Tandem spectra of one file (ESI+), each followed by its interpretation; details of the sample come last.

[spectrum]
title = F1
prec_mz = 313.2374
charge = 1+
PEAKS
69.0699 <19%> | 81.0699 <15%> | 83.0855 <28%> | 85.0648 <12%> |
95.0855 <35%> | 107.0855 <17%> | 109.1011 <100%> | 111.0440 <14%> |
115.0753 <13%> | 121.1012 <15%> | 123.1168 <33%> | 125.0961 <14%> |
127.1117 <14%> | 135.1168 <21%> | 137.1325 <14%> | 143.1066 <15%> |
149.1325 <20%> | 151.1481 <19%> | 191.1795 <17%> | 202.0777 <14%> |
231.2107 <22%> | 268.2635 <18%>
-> The ion is C18H33O4+. Estimated probability 1.00. Eluted at 540 s.
Peak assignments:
- 231.2107 C17H27+
- 191.1795 C14H23+
- 151.1481 C11H19+
- 149.1325 C11H17+
- 143.1066 C8H15O2+
- 137.1325 C10H17+
- 135.1168 C10H15+
- 127.1117 C8H15O+
- 125.0961 C8H13O+
- 123.1168 C9H15+
- 115.0753 C6H11O2+
- 111.0440 C6H7O2+
- 109.1011 C8H13+
- 107.0855 C8H11+
- 95.0855 C7H11+
- 85.0648 C5H9O+
- 83.0855 C6H11+
- 81.0699 C6H9+
- 69.0699 C5H9+

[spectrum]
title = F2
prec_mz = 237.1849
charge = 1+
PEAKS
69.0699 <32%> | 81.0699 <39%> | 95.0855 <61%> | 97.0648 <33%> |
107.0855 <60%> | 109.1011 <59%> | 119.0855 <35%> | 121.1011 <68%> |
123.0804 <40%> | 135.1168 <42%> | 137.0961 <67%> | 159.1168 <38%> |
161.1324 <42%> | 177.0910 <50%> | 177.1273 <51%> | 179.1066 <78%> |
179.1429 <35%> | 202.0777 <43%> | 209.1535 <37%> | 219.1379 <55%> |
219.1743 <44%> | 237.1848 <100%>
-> The ion is C15H25O2+. Estimated probability 1.00. Eluted at 542 s.
Peak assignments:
- 237.1848 C15H25O2+ precursor
- 219.1743 C15H23O+
- 209.1535 C13H21O2+
- 179.1429 C12H19O+
- 179.1066 C11H15O2+
- 177.1273 C12H17O+
- 161.1324 C12H17+
- 159.1168 C12H15+
- 137.0961 C9H13O+
- 135.1168 C10H15+
- 119.0855 C9H11+
- 109.1011 C8H13+
- 107.0855 C8H11+
- 97.0648 C6H9O+
- 95.0855 C7H11+
- 81.0699 C6H9+
- 69.0699 C5H9+

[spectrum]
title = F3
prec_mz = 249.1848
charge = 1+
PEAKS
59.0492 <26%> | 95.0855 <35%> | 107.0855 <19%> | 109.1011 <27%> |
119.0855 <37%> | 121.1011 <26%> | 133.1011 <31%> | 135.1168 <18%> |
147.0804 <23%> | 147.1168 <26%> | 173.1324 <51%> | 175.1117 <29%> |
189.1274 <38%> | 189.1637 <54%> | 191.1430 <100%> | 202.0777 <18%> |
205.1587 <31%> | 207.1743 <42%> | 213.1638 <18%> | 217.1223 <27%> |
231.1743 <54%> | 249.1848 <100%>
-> The ion is C16H25O2+. Estimated probability 1.00. Eluted at 542 s.
Peak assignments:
- 249.1848 C16H25O2+ precursor
- 231.1743 C16H23O+
- 213.1638 C16H21+
- 207.1743 C14H23O+
- 205.1587 C14H21O+
- 191.1430 C13H19O+
- 189.1637 C14H21+
- 189.1274 C13H17O+
- 175.1117 C12H15O+
- 173.1324 C13H17+
- 147.1168 C11H15+
- 147.0804 C10H11O+
- 135.1168 C10H15+
- 133.1011 C10H13+
- 119.0855 C9H11+
- 109.1011 C8H13+
- 107.0855 C8H11+
- 95.0855 C7H11+
- 59.0492 C3H7O+

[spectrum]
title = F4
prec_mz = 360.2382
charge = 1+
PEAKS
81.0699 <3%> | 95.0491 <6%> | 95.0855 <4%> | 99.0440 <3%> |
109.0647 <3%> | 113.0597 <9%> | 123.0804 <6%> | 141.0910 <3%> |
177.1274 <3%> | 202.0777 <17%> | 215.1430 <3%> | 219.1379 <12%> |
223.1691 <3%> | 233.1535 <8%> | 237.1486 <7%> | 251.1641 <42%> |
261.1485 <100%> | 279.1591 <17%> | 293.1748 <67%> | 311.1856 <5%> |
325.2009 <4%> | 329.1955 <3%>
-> Ion C18H34NO6+, likely [M+NH4]+ of C18H30O6; structure open. Estimated probability 0.98. Eluted at 544 s.
Peak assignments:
- 325.2009 C18H29O5+
- 311.1856 C17H27O5+
- 293.1748 C17H25O4+
- 279.1591 C16H23O4+
- 261.1485 C16H21O3+
- 251.1641 C15H23O3+
- 233.1535 C15H21O2+
- 113.0597 C6H9O2+
- 95.0491 C6H7O+

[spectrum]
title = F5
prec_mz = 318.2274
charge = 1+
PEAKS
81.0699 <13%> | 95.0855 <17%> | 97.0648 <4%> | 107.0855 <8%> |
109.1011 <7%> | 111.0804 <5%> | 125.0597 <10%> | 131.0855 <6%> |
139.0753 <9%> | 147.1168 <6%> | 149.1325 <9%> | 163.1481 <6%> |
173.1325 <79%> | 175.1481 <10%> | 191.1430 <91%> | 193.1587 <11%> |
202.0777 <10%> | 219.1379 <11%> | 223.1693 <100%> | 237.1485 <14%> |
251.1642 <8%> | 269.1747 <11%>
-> The ion is C16H32NO5+. Estimated probability 1.00. Eluted at 546 s.
Peak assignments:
- 269.1747 C15H25O4+
- 251.1642 C15H23O3+
- 237.1485 C14H21O3+
- 223.1693 C14H23O2+
- 219.1379 C14H19O2+
- 193.1587 C13H21O+
- 191.1430 C13H19O+
- 175.1481 C13H19+
- 173.1325 C13H17+
- 163.1481 C12H19+
- 149.1325 C11H17+
- 147.1168 C11H15+
- 139.0753 C8H11O2+
- 131.0855 C10H11+
- 125.0597 C7H9O2+
- 111.0804 C7H11O+
- 109.1011 C8H13+
- 107.0855 C8H11+
- 97.0648 C6H9O+
- 95.0855 C7H11+
- 81.0699 C6H9+

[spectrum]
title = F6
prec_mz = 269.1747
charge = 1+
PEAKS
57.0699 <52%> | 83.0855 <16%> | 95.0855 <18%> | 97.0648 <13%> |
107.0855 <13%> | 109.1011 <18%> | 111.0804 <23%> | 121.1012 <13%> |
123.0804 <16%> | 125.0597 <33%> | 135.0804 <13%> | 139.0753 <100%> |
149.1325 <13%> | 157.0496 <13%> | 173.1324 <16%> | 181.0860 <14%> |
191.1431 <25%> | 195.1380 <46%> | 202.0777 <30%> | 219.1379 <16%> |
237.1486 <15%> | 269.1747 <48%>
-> The ion is C15H25O4+. Estimated probability 0.99. Eluted at 546 s.
Peak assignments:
- 269.1747 C15H25O4+ precursor
- 237.1486 C14H21O3+
- 219.1379 C14H19O2+
- 195.1380 C12H19O2+
- 191.1431 C13H19O+
- 181.0860 C10H13O3+
- 173.1324 C13H17+
- 157.0496 C7H9O4+
- 149.1325 C11H17+
- 139.0753 C8H11O2+
- 135.0804 C9H11O+
- 125.0597 C7H9O2+
- 111.0804 C7H11O+
- 109.1011 C8H13+
- 107.0855 C8H11+
- 97.0648 C6H9O+
- 95.0855 C7H11+
- 83.0855 C6H11+
- 57.0699 C4H9+

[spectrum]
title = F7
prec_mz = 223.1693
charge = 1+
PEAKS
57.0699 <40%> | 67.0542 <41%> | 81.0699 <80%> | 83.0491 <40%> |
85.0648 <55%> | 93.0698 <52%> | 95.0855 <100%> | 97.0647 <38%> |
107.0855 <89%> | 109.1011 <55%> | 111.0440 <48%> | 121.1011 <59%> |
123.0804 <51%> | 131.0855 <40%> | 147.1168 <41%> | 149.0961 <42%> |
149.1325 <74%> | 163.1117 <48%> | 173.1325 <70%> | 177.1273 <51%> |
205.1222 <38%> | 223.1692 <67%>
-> The ion is C14H23O2+. Estimated probability 1.00. Eluted at 546 s.
Peak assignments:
- 223.1692 C14H23O2+ precursor
- 177.1273 C12H17O+
- 173.1325 C13H17+
- 163.1117 C11H15O+
- 149.1325 C11H17+
- 149.0961 C10H13O+
- 147.1168 C11H15+
- 111.0440 C6H7O2+
- 109.1011 C8H13+
- 107.0855 C8H11+
- 97.0647 C6H9O+
- 95.0855 C7H11+
- 93.0698 C7H9+
- 85.0648 C5H9O+
- 83.0491 C5H7O+
- 81.0699 C6H9+
- 67.0542 C5H7+
- 57.0699 C4H9+

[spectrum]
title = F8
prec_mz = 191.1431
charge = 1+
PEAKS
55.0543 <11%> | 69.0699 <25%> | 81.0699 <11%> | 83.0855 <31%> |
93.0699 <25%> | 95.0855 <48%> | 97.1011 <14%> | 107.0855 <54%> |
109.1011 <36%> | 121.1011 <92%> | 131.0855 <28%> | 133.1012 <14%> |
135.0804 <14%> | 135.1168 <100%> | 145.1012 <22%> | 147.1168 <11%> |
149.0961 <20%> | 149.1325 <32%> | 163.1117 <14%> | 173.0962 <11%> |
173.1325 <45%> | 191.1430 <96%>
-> The ion is C13H19O+. Estimated probability 1.00. Co-elutes with F5, which gives this ion as a fragment: possibly formed in the source. Eluted at 547 s.
Peak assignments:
- 191.1430 C13H19O+ precursor
- 173.1325 C13H17+
- 163.1117 C11H15O+
- 149.1325 C11H17+
- 149.0961 C10H13O+
- 147.1168 C11H15+
- 145.1012 C11H13+
- 135.1168 C10H15+
- 135.0804 C9H11O+
- 133.1012 C10H13+
- 131.0855 C10H11+
- 109.1011 C8H13+
- 107.0855 C8H11+
- 97.1011 C7H13+
- 95.0855 C7H11+
- 93.0699 C7H9+
- 83.0855 C6H11+
- 81.0699 C6H9+
- 69.0699 C5H9+
- 55.0543 C4H7+

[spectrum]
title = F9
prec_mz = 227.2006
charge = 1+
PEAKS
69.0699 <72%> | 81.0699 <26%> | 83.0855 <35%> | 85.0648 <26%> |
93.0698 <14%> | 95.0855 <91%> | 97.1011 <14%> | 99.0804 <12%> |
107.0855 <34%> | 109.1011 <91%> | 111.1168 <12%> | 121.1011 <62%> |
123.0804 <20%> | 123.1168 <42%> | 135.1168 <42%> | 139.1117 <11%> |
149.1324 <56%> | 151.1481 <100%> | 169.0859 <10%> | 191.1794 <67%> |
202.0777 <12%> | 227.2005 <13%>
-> Ion C14H27O2+, likely [M+H]+ of C14H26O2; structure open. Estimated probability 0.95. Eluted at 547 s.
Peak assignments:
- 227.2005 C14H27O2+ precursor
- 191.1794 C14H23+
- 151.1481 C11H19+
- 149.1324 C11H17+
- 139.1117 C9H15O+
- 123.1168 C9H15+
- 111.1168 C8H15+
- 109.1011 C8H13+
- 107.0855 C8H11+
- 99.0804 C6H11O+
- 97.1011 C7H13+
- 95.0855 C7H11+
- 93.0698 C7H9+
- 85.0648 C5H9O+
- 83.0855 C6H11+
- 81.0699 C6H9+
- 69.0699 C5H9+

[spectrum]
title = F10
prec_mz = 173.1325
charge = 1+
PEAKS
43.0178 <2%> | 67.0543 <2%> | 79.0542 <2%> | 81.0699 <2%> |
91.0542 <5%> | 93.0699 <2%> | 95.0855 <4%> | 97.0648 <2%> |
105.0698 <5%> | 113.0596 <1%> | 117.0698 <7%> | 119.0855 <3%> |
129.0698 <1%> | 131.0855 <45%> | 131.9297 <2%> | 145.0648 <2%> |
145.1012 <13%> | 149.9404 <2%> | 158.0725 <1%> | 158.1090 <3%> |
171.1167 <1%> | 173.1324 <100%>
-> The ion is C13H17+. Estimated probability 0.99. Eluted at 549 s.
Peak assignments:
- 173.1324 C13H17+ precursor
- 145.1012 C11H13+
- 131.0855 C10H11+
- 119.0855 C9H11+
- 117.0698 C9H9+
- 105.0698 C8H9+
- 95.0855 C7H11+
- 93.0699 C7H9+
- 91.0542 C7H7+
- 81.0699 C6H9+
- 67.0543 C5H7+

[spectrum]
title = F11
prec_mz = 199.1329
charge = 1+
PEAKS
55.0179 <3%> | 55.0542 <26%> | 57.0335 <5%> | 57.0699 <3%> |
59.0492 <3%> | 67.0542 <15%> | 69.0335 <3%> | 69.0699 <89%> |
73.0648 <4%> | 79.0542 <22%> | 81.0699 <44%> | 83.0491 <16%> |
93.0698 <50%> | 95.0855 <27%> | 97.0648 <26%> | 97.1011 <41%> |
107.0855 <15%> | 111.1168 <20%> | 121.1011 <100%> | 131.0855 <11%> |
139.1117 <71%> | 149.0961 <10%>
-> The ion is C11H19O3+. Estimated probability 1.00. Eluted at 553 s.
Peak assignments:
- 149.0961 C10H13O+
- 139.1117 C9H15O+
- 131.0855 C10H11+
- 111.1168 C8H15+
- 107.0855 C8H11+
- 97.1011 C7H13+
- 97.0648 C6H9O+
- 95.0855 C7H11+
- 93.0698 C7H9+
- 83.0491 C5H7O+
- 81.0699 C6H9+
- 79.0542 C6H7+
- 69.0699 C5H9+
- 67.0542 C5H7+
- 57.0335 C3H5O+
- 55.0542 C4H7+

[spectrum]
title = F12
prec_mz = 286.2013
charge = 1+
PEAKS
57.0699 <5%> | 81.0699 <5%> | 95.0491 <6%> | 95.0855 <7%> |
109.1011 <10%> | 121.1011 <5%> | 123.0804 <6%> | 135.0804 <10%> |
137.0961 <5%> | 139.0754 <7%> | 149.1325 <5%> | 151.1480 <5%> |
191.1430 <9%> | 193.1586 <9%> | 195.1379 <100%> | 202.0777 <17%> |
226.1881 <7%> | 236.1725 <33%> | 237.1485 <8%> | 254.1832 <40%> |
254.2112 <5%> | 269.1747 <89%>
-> Ion C15H28NO4+, likely [M+NH4]+ of C15H24O4; structure open. Estimated probability 0.94. Eluted at 554 s.
Peak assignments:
- 269.1747 C15H25O4+
- 237.1485 C14H21O3+
- 195.1379 C12H19O2+
- 193.1586 C13H21O+
- 191.1430 C13H19O+
- 151.1480 C11H19+
- 149.1325 C11H17+
- 139.0754 C8H11O2+
- 137.0961 C9H13O+
- 135.0804 C9H11O+
- 109.1011 C8H13+
- 95.0855 C7H11+
- 95.0491 C6H7O+
- 81.0699 C6H9+
- 57.0699 C4H9+

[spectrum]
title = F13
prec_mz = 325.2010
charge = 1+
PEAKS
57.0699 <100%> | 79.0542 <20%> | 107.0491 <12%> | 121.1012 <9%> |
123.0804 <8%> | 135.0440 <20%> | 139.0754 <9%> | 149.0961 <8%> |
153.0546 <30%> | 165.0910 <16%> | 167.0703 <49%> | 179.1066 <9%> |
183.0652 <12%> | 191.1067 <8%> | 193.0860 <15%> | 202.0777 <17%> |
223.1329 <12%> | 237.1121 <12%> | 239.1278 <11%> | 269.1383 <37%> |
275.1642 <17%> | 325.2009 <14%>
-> The ion is C18H29O5+. Estimated probability 0.99. Eluted at 555 s.
Peak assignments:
- 325.2009 C18H29O5+ precursor
- 275.1642 C17H23O3+
- 269.1383 C14H21O5+
- 239.1278 C13H19O4+
- 237.1121 C13H17O4+
- 223.1329 C13H19O3+
- 193.0860 C11H13O3+
- 191.1067 C12H15O2+
- 183.0652 C9H11O4+
- 179.1066 C11H15O2+
- 167.0703 C9H11O3+
- 165.0910 C10H13O2+
- 153.0546 C8H9O3+
- 149.0961 C10H13O+
- 139.0754 C8H11O2+
- 135.0440 C8H7O2+
- 107.0491 C7H7O+
- 79.0542 C6H7+
- 57.0699 C4H9+

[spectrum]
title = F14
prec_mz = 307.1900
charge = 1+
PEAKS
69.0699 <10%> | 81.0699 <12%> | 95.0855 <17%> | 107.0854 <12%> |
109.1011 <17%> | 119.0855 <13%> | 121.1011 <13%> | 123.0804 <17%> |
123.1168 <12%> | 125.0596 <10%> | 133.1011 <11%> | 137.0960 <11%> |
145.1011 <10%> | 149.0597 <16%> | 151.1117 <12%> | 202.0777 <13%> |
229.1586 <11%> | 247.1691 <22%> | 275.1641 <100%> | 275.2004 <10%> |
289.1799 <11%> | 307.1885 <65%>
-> The ion is C18H27O4+. Estimated probability 1.00. Eluted at 556 s.
Peak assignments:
- 307.1885 C18H27O4+ precursor
- 289.1799 C18H25O3+
- 275.1641 C17H23O3+
- 247.1691 C16H23O2+
- 229.1586 C16H21O+
- 151.1117 C10H15O+
- 149.0597 C9H9O2+
- 145.1011 C11H13+
- 137.0960 C9H13O+
- 133.1011 C10H13+
- 125.0596 C7H9O2+
- 123.1168 C9H15+
- 119.0855 C9H11+
- 109.1011 C8H13+
- 107.0854 C8H11+
- 95.0855 C7H11+
- 81.0699 C6H9+
- 69.0699 C5H9+

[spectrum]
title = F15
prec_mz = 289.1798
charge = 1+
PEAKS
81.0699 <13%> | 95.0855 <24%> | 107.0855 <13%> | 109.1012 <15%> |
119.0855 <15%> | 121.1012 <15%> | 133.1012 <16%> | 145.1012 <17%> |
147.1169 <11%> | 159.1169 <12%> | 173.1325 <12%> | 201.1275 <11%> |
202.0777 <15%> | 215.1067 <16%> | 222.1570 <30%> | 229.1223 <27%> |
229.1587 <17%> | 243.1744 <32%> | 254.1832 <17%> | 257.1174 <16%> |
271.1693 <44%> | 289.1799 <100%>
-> The ion is C18H25O3+. Estimated probability 0.97. Eluted at 557 s.
Peak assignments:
- 289.1799 C18H25O3+ precursor
- 271.1693 C18H23O2+
- 243.1744 C17H23O+
- 229.1587 C16H21O+
- 229.1223 C15H17O2+
- 215.1067 C14H15O2+
- 201.1275 C14H17O+
- 173.1325 C13H17+
- 159.1169 C12H15+
- 147.1169 C11H15+
- 145.1012 C11H13+
- 133.1012 C10H13+
- 119.0855 C9H11+
- 109.1012 C8H13+
- 107.0855 C8H11+
- 95.0855 C7H11+
- 81.0699 C6H9+

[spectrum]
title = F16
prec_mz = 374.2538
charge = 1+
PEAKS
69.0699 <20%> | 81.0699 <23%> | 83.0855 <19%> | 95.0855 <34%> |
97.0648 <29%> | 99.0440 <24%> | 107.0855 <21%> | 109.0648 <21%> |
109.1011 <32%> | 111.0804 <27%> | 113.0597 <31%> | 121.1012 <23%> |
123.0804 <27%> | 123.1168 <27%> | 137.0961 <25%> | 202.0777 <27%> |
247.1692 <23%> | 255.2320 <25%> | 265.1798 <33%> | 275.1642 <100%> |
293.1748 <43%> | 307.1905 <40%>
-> Ion C19H36NO6+, likely [M+NH4]+ of C19H32O6; structure open. Estimated probability 0.94. Eluted at 557 s.
Peak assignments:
- 307.1905 C18H27O4+
- 293.1748 C17H25O4+
- 275.1642 C17H23O3+
- 265.1798 C16H25O3+
- 255.2320 C16H31O2+
- 247.1692 C16H23O2+
- 137.0961 C9H13O+
- 123.1168 C9H15+
- 113.0597 C6H9O2+
- 111.0804 C7H11O+
- 109.1011 C8H13+
- 109.0648 C7H9O+
- 107.0855 C8H11+
- 99.0440 C5H7O2+
- 97.0648 C6H9O+
- 95.0855 C7H11+
- 83.0855 C6H11+
- 81.0699 C6H9+
- 69.0699 C5H9+

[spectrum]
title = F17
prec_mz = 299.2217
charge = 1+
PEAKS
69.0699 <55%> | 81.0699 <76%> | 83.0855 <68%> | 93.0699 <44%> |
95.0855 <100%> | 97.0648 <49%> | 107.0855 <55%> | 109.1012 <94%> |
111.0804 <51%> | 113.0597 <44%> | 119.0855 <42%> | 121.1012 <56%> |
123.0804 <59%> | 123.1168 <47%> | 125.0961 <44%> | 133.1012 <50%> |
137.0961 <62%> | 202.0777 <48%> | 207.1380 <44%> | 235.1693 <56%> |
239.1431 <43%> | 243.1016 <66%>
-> Ion C17H31O4+, likely [M+H]+ of C17H30O4; structure open. Estimated probability 0.92. Eluted at 557 s.
Peak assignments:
- 235.1693 C15H23O2+
- 137.0961 C9H13O+
- 133.1012 C10H13+
- 125.0961 C8H13O+
- 123.1168 C9H15+
- 119.0855 C9H11+
- 113.0597 C6H9O2+
- 111.0804 C7H11O+
- 109.1012 C8H13+
- 107.0855 C8H11+
- 97.0648 C6H9O+
- 95.0855 C7H11+
- 93.0699 C7H9+
- 83.0855 C6H11+
- 81.0699 C6H9+
- 69.0699 C5H9+

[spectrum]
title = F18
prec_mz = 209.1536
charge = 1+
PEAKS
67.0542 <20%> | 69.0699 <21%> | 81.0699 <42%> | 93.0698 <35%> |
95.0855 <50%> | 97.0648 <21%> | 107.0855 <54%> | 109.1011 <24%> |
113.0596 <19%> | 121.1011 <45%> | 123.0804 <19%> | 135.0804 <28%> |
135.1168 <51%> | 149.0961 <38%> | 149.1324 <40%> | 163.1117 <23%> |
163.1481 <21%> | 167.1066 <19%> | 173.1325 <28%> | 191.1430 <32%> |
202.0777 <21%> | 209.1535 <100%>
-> The ion is C13H21O2+. Estimated probability 1.00. Eluted at 558 s.
Peak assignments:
- 209.1535 C13H21O2+ precursor
- 191.1430 C13H19O+
- 173.1325 C13H17+
- 167.1066 C10H15O2+
- 163.1481 C12H19+
- 163.1117 C11H15O+
- 149.1324 C11H17+
- 149.0961 C10H13O+
- 135.1168 C10H15+
- 135.0804 C9H11O+
- 113.0596 C6H9O2+
- 109.1011 C8H13+
- 107.0855 C8H11+
- 97.0648 C6H9O+
- 95.0855 C7H11+
- 93.0698 C7H9+
- 81.0699 C6H9+
- 69.0699 C5H9+
- 67.0542 C5H7+

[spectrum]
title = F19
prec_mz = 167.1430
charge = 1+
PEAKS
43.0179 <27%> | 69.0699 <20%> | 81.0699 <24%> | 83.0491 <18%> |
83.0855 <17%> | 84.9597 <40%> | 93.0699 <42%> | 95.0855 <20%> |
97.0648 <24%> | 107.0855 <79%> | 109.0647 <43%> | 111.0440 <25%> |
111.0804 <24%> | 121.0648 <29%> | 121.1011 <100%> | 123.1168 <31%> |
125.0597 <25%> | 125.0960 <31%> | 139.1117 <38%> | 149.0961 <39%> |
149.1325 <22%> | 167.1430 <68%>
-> The ion is C11H19O+. Estimated probability 1.00. Eluted at 559 s.
Peak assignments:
- 167.1430 C11H19O+ precursor
- 149.1325 C11H17+
- 139.1117 C9H15O+
- 125.0960 C8H13O+
- 123.1168 C9H15+
- 111.0804 C7H11O+
- 109.0647 C7H9O+
- 107.0855 C8H11+
- 97.0648 C6H9O+
- 95.0855 C7H11+
- 93.0699 C7H9+
- 83.0855 C6H11+
- 83.0491 C5H7O+
- 81.0699 C6H9+
- 69.0699 C5H9+
- 43.0179 C2H3O+

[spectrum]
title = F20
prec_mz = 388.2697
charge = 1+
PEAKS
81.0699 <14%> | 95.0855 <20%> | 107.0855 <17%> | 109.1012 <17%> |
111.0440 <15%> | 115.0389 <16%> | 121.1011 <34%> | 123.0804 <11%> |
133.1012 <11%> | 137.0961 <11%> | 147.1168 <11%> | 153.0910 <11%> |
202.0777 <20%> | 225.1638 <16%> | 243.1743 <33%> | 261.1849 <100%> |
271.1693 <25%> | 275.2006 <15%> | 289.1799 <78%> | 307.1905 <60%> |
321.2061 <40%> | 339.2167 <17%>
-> Ion C20H38NO6+, likely [M+NH4]+ of C20H34O6; structure open. Estimated probability 0.99. Eluted at 561 s.
Peak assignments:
- 339.2167 C19H31O5+
- 321.2061 C19H29O4+
- 307.1905 C18H27O4+
- 289.1799 C18H25O3+
- 275.2006 C18H27O2+
- 271.1693 C18H23O2+
- 261.1849 C17H25O2+
- 243.1743 C17H23O+
- 225.1638 C17H21+
- 153.0910 C9H13O2+
- 147.1168 C11H15+
- 137.0961 C9H13O+
- 133.1012 C10H13+
- 115.0389 C5H7O3+
- 111.0440 C6H7O2+
- 109.1012 C8H13+
- 107.0855 C8H11+
- 95.0855 C7H11+
- 81.0699 C6H9+

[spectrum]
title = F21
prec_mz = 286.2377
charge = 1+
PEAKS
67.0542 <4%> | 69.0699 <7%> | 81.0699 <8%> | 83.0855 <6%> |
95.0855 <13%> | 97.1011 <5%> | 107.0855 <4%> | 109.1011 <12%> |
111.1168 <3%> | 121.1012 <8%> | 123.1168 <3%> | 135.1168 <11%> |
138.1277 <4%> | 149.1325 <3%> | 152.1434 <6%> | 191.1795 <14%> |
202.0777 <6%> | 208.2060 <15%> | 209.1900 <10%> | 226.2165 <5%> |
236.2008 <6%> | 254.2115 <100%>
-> Ion C16H32NO3+, likely [M+H]+ of C16H31NO3; structure open. Estimated probability 0.99. Eluted at 563 s.
Peak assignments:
- 254.2115 C15H28NO2+
- 236.2008 C15H26NO+
- 226.2165 C14H28NO+
- 209.1900 C14H25O+
- 208.2060 C14H26N+
- 191.1795 C14H23+
- 152.1434 C10H18N+
- 135.1168 C10H15+
- 109.1011 C8H13+
- 107.0855 C8H11+
- 97.1011 C7H13+
- 95.0855 C7H11+
- 83.0855 C6H11+
- 81.0699 C6H9+
- 69.0699 C5H9+

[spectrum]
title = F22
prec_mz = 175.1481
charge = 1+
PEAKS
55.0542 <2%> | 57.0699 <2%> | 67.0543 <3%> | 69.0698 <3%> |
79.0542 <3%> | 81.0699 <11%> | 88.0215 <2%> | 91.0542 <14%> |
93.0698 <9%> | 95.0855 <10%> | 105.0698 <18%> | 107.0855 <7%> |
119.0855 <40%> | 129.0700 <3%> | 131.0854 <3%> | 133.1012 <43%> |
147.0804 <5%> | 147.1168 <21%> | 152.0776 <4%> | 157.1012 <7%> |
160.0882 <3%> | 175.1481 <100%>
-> The ion is C13H19+. Estimated probability 1.00. Eluted at 564 s.
Candidates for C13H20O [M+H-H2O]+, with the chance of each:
- 2,5,5-trimethyl-1,3,6,7-tetrahydronaphthalen-2-ol, CC1(O)CC=C2C(=CCCC2(C)C)C1 12%
- CC1=CC2=CC(O)CC(C)(C)C2CC1 (in silico) 3%
- none of these 85%
Peak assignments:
- 175.1481 C13H19+ precursor
- 147.1168 C11H15+
- 133.1012 C10H13+
- 131.0854 C10H11+
- 119.0855 C9H11+
- 107.0855 C8H11+
- 105.0698 C8H9+
- 95.0855 C7H11+
- 93.0698 C7H9+
- 91.0542 C7H7+
- 81.0699 C6H9+
- 79.0542 C6H7+
- 69.0698 C5H9+
- 67.0543 C5H7+
- 57.0699 C4H9+
- 55.0542 C4H7+

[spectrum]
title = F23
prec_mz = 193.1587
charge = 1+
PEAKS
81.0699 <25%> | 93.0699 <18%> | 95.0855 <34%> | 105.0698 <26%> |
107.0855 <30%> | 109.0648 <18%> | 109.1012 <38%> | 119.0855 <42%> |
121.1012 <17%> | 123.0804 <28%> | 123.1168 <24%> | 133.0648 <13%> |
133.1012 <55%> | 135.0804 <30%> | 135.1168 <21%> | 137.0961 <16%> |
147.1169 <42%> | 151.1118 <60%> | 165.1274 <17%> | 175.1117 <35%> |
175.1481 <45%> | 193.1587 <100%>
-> The ion is C13H21O+. Estimated probability 1.00. Eluted at 565 s.
Peak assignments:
- 193.1587 C13H21O+ precursor
- 175.1481 C13H19+
- 165.1274 C11H17O+
- 151.1118 C10H15O+
- 147.1169 C11H15+
- 137.0961 C9H13O+
- 135.1168 C10H15+
- 135.0804 C9H11O+
- 133.1012 C10H13+
- 123.1168 C9H15+
- 119.0855 C9H11+
- 109.1012 C8H13+
- 109.0648 C7H9O+
- 107.0855 C8H11+
- 105.0698 C8H9+
- 95.0855 C7H11+
- 93.0699 C7H9+
- 81.0699 C6H9+

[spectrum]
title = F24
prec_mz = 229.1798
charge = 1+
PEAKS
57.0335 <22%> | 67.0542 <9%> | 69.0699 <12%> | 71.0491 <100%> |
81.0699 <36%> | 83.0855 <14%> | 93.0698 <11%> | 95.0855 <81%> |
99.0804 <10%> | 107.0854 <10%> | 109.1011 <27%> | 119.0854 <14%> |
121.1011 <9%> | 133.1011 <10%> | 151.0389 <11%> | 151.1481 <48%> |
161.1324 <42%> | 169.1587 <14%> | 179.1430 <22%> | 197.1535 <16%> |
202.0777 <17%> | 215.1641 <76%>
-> Ion C13H25O3+, likely [M+H]+ of C13H24O3; structure open. Likely class: Fatty Acyls. Estimated probability 0.95. Eluted at 566 s.
Peak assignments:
- 215.1641 C12H23O3+
- 197.1535 C12H21O2+
- 179.1430 C12H19O+
- 169.1587 C11H21O+
- 161.1324 C12H17+
- 151.1481 C11H19+
- 133.1011 C10H13+
- 119.0854 C9H11+
- 109.1011 C8H13+
- 107.0854 C8H11+
- 99.0804 C6H11O+
- 95.0855 C7H11+
- 93.0698 C7H9+
- 83.0855 C6H11+
- 81.0699 C6H9+
- 71.0491 C4H7O+
- 69.0699 C5H9+
- 67.0542 C5H7+
- 57.0335 C3H5O+

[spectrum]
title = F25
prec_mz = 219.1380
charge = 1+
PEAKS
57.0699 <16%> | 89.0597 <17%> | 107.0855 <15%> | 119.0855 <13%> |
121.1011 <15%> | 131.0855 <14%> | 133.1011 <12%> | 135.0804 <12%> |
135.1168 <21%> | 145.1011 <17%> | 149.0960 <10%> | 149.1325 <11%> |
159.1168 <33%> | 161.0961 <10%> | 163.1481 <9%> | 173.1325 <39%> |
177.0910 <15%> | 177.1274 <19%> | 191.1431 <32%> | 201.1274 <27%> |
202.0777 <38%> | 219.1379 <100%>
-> The ion is C14H19O2+. Estimated probability 1.00. Eluted at 566 s.
Peak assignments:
- 219.1379 C14H19O2+ precursor
- 201.1274 C14H17O+
- 191.1431 C13H19O+
- 177.1274 C12H17O+
- 177.0910 C11H13O2+
- 173.1325 C13H17+
- 163.1481 C12H19+
- 161.0961 C11H13O+
- 159.1168 C12H15+
- 149.1325 C11H17+
- 149.0960 C10H13O+
- 145.1011 C11H13+
- 135.1168 C10H15+
- 135.0804 C9H11O+
- 133.1011 C10H13+
- 131.0855 C10H11+
- 119.0855 C9H11+
- 107.0855 C8H11+
- 57.0699 C4H9+

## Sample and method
Instrument: Orbitrap Exploris 120
Preparation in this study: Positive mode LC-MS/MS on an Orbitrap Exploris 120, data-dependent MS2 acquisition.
Run details: material: algal extract mixed with marine dissolved organic matter; method: positive mode, MS2, Orbitrap Exploris 120
Project: DOM Interlab LCMS Study - Lab 19
Repository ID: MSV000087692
